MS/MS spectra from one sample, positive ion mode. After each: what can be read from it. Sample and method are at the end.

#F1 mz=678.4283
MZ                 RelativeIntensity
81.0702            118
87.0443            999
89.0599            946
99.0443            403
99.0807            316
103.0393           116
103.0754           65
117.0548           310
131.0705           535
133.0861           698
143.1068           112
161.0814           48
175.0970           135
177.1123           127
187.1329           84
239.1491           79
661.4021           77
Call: Ion C30H64NO15+, likely [M+NH4]+ of C30H60O15; structure open. Estimated probability 0.98. tR 6.5 min.

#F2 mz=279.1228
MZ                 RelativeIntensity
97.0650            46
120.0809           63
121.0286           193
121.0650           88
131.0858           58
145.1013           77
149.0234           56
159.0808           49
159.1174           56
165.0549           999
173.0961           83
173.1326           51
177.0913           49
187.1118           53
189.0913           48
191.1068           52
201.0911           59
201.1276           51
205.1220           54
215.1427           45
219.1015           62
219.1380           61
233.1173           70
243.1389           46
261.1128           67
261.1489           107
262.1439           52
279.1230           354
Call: Ion C15H19O5+, likely [M+H]+ of C15H18O5; structure open. Estimated probability 0.71. tR 6.4 min.

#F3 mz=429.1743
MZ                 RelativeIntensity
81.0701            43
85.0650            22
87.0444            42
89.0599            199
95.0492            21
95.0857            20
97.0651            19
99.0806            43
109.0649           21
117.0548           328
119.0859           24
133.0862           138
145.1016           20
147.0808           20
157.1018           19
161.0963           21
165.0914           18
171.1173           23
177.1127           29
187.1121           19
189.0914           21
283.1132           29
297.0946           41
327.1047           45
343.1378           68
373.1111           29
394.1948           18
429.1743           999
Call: Ion C18H30NaO10+, likely [M+Na]+ of C18H30O10; structure open. This ion alone may not settle the call. Estimated probability 0.92. tR 6.6 min.

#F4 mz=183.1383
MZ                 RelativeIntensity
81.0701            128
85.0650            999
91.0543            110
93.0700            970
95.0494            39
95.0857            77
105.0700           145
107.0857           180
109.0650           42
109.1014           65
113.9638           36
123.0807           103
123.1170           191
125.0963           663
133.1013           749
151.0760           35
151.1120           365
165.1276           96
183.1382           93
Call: The ion is C11H19O2+. Estimated probability 1.00. tR 6.5 min.

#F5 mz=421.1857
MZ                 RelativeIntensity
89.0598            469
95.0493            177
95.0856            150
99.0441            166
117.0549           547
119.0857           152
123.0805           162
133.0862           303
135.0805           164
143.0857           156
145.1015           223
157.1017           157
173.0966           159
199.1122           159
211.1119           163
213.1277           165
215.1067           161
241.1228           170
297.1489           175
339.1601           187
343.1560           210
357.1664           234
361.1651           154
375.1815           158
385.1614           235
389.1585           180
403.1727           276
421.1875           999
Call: Ion C22H29O8+, likely [M+H]+ of C22H28O8; structure open. Estimated probability 0.91. tR 6.6 min.

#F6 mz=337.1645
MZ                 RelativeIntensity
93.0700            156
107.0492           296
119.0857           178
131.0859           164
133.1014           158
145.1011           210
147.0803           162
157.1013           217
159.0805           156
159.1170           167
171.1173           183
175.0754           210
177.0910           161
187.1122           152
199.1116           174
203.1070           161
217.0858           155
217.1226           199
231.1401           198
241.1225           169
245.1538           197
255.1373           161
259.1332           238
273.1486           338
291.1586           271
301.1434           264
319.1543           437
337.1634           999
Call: The ion is C18H25O6+. Estimated probability 1.00. tR 6.4 min.

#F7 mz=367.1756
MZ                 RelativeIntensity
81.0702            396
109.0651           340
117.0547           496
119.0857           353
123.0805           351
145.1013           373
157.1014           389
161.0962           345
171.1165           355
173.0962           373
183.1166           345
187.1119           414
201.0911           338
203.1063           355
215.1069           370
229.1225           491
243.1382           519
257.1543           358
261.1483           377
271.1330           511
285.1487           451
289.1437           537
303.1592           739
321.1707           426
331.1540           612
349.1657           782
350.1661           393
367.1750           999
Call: The ion is C19H27O7+. Estimated probability 1.00. tR 6.4 min.

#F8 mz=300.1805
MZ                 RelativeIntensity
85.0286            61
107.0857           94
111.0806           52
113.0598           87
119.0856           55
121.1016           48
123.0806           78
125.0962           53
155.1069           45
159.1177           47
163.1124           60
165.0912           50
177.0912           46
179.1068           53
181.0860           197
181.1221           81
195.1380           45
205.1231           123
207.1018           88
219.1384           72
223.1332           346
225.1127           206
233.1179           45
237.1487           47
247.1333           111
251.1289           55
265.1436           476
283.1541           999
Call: Ion C15H26NO5+, likely [M+NH4]+ of C15H22O5; structure open. Estimated probability 0.98. tR 6.6 min.

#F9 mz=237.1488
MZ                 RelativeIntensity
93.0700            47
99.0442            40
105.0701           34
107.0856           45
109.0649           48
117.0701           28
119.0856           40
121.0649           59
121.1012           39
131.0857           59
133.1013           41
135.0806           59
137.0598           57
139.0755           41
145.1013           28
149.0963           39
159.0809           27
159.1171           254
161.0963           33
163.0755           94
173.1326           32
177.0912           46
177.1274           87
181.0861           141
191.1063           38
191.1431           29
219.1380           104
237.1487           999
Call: Ion C14H21O3+, likely [M+H]+ of C14H20O3; structure open. Estimated probability 0.90. tR 6.1 min.

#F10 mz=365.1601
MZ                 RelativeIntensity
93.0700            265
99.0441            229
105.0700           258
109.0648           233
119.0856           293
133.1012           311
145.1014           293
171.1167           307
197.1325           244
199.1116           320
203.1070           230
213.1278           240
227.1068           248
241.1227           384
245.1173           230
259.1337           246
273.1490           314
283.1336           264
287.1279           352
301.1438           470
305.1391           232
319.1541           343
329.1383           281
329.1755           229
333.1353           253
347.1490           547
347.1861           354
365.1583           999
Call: The ion is C19H25O7+. Estimated probability 1.00. tR 6.2 min.

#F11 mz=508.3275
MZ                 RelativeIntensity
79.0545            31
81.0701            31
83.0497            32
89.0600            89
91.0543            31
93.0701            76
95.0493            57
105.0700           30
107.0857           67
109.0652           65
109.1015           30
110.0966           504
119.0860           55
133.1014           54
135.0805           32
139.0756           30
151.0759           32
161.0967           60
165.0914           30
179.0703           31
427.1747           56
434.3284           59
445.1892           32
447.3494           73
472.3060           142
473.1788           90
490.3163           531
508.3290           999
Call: The ion is C28H46NO7+. Estimated probability 1.00. tR 6.3 min.

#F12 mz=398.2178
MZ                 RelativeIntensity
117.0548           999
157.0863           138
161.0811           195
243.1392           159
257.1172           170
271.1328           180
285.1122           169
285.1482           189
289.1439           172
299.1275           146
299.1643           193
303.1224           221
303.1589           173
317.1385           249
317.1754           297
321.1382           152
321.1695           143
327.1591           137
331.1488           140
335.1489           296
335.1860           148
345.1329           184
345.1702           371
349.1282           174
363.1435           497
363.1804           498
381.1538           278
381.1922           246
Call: Ion C20H32NO7+, likely [M+NH4]+ of C20H28O7; structure open. Estimated probability 0.97. tR 6.3 min.

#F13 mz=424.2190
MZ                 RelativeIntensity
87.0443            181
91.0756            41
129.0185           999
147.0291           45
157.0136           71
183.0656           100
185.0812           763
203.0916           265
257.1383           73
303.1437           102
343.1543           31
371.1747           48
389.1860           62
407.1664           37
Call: Ion C18H34NO10+, likely [M+NH4]+ of C18H30O10; structure open. Likely class: Carboxylic acids and derivatives. Estimated probability 0.99. tR 6.6 min.

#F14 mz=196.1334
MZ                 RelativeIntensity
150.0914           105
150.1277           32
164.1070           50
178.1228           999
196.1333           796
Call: The ion is C11H18NO2+. Estimated probability 1.00. tR 6.2 min.

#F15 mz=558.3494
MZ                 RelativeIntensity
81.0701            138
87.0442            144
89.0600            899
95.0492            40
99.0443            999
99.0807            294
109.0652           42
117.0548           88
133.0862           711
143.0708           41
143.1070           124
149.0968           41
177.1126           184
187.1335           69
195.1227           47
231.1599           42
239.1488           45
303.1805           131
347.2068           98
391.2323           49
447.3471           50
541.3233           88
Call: Ion C25H52NO12+, likely [M+NH4]+ of C25H48O12; structure open. Estimated probability 0.98. tR 6.6 min.

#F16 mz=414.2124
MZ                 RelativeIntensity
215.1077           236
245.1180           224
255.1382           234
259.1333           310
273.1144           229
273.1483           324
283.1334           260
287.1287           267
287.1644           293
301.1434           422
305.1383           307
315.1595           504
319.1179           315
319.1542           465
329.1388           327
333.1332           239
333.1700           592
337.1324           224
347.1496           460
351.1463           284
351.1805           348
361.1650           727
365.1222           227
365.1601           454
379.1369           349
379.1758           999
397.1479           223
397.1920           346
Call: Ion C20H32NO8+, likely [M+NH4]+ of C20H28O8; structure open. Estimated probability 0.94. tR 6.4 min.

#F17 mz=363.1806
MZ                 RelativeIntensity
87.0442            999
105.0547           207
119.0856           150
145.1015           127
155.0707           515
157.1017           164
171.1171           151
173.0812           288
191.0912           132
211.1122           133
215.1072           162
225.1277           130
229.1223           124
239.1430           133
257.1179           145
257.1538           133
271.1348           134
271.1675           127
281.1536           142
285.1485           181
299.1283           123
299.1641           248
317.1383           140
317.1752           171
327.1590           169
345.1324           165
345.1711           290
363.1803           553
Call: The ion is C20H27O6+. Estimated probability 1.00. tR 6.2 min.

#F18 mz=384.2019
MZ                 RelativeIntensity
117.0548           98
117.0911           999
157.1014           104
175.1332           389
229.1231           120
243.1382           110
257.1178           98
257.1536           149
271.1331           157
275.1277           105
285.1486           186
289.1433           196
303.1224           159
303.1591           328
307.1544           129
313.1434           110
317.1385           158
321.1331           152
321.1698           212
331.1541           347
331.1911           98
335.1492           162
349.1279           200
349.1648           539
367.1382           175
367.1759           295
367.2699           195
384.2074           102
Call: Ion C19H30NO7+, likely [M+NH4]+ of C19H26O7; structure open. Estimated probability 0.97. tR 6.2 min.

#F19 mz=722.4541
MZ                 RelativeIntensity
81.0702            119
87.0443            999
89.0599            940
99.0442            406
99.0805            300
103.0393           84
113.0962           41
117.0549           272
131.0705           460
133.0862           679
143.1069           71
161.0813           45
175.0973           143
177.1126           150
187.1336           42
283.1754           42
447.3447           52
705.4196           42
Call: Ion C32H68NO16+, likely [M+NH4]+ of C32H64O16; structure open. Estimated probability 0.98. tR 6.5 min.

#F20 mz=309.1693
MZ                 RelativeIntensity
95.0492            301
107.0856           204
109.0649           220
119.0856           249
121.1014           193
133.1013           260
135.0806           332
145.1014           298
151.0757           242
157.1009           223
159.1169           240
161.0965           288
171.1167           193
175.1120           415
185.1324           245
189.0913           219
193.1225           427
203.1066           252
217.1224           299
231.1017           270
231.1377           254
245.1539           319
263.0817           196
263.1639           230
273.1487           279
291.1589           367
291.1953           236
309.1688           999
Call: The ion is C17H25O5+. Estimated probability 0.96. tR 6.4 min.

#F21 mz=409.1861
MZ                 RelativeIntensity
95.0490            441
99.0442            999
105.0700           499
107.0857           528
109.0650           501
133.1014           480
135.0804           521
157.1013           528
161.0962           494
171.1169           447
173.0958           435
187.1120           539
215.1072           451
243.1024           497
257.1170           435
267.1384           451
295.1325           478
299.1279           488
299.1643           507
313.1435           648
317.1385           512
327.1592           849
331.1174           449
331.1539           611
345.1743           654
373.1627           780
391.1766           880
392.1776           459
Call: Unknown. tR 6.2 min.

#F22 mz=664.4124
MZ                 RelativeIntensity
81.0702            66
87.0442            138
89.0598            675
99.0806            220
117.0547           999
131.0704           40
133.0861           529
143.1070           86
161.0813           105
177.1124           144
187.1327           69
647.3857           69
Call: Ion C29H62NO15+, likely [M+NH4]+ of C29H58O15; structure open. Estimated probability 0.91. tR 6.2 min.

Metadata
Study organism: Coral reef
Run details: material: seawater exudate (dissolved organic matter); setting: coral reef, Mo'orea (mesocosm incubation)
Project: IIN - Coral Reef Metabolites Moorea
